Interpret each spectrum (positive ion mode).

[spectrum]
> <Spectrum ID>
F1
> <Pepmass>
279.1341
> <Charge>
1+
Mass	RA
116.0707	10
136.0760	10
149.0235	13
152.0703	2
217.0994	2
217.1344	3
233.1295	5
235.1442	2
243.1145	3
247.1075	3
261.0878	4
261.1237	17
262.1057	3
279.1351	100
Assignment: Ion formula C14H19N2O4+; adduct and structure open. Confidence 0.99. Retention 118 s.
Assigned peaks: 279.1351 = C14H19N2O4+ precursor | 261.1237 = C14H17N2O3+ (H2O lost) | 247.1075 = C13H15N2O3+ (CH4O lost) | 235.1442 = C13H19N2O2+ (CO2 lost) | 233.1295 = C13H17N2O2+ (CH2O2 lost) | 217.1344 = C13H17N2O+ (CH2O3 lost) | 152.0703 = C8H10NO2+ | 149.0235 = C8H5O3+ | 136.0760 = C8H10NO+ | 116.0707 = C5H10NO2+

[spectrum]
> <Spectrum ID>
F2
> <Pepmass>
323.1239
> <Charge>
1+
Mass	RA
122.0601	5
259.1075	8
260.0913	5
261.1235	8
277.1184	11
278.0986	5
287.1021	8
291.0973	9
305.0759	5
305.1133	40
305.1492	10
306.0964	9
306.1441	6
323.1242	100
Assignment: Ion formula C15H19N2O6+; adduct and structure open. Confidence 0.99. Retention 119 s.
Assigned peaks: 323.1242 = C15H19N2O6+ precursor | 305.1133 = C15H17N2O5+ (H2O lost) | 291.0973 = C14H15N2O5+ (CH4O lost) | 287.1021 = C15H15N2O4+ (2 H2O lost) | 277.1184 = C14H17N2O4+ (CH2O2 lost) | 261.1235 = C14H17N2O3+ (CH2O3 lost) | 260.0913 = C14H14NO4+ (CH5NO2 lost) | 259.1075 = C14H15N2O3+ (CH2O2 + H2O lost) | 122.0601 = C7H8NO+

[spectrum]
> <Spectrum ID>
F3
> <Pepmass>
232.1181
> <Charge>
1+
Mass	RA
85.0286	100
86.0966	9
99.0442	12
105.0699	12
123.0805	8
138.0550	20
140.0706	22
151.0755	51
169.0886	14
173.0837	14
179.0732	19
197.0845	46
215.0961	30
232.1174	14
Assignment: Ion formula C10H18NO5+; adduct and structure open. Confidence 0.99. Retention 119 s.
Assigned peaks: 232.1174 = C10H18NO5+ precursor | 151.0755 = C9H11O2+ (CH7NO3 lost) | 140.0706 = C7H10NO2+ (C3H8O3 lost) | 138.0550 = C7H8NO2+ (C3H10O3 lost) | 123.0805 = C8H11O+ | 105.0699 = C8H9+ | 99.0442 = C5H7O2+ | 86.0966 = C5H12N+ | 85.0286 = C4H5O2+

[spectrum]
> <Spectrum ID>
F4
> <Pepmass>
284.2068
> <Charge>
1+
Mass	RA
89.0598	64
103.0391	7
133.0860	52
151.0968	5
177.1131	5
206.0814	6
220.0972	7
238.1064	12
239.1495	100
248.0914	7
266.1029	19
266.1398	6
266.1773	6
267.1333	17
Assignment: Ion C12H30NO6+, likely [M+NH4]+ of C12H26O6; structure open. Confidence 0.91. Retention 121 s.
Possible structures for C12H26O6 [M+NH4]+ (probability): 3,6,9,12,15-Pentaoxaheptadecan-1-ol, CCOCCOCCOCCOCCOCCO, p=0.41 | something else, p=0.59
Assigned peaks: 239.1495 = C10H23O6+ (C2H7N lost) | 151.0968 = C6H15O4+ | 133.0860 = C6H13O3+ | 103.0391 = C4H7O3+ | 89.0598 = C4H9O2+

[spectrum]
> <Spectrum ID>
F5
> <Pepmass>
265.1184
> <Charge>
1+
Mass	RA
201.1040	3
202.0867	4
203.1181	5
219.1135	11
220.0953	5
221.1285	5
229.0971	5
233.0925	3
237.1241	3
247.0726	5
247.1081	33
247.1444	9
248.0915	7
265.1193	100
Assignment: Ion formula C13H17N2O4+; adduct and structure open. Confidence 1.00. Retention 121 s.
Assigned peaks: 265.1193 = C13H17N2O4+ precursor | 248.0915 = C13H14NO4+ (NH3 lost) | 247.1081 = C13H15N2O3+ (H2O lost) | 237.1241 = C12H17N2O3+ (CO lost) | 233.0925 = C12H13N2O3+ (CH4O lost) | 229.0971 = C13H13N2O2+ (2 H2O lost) | 221.1285 = C12H17N2O2+ (CO2 lost) | 219.1135 = C12H15N2O2+ (CH2O2 lost) | 203.1181 = C12H15N2O+ (CH2O3 lost) | 202.0867 = C12H12NO2+ (CH5NO2 lost)

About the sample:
Source given for the study: Ocean Environmental Samples
MS platform: Q Exactive
Method: Q Exactive LC-MS
Title: 220420 PlumesBlooms EnvMetabOrbi
Keywords: Ocean
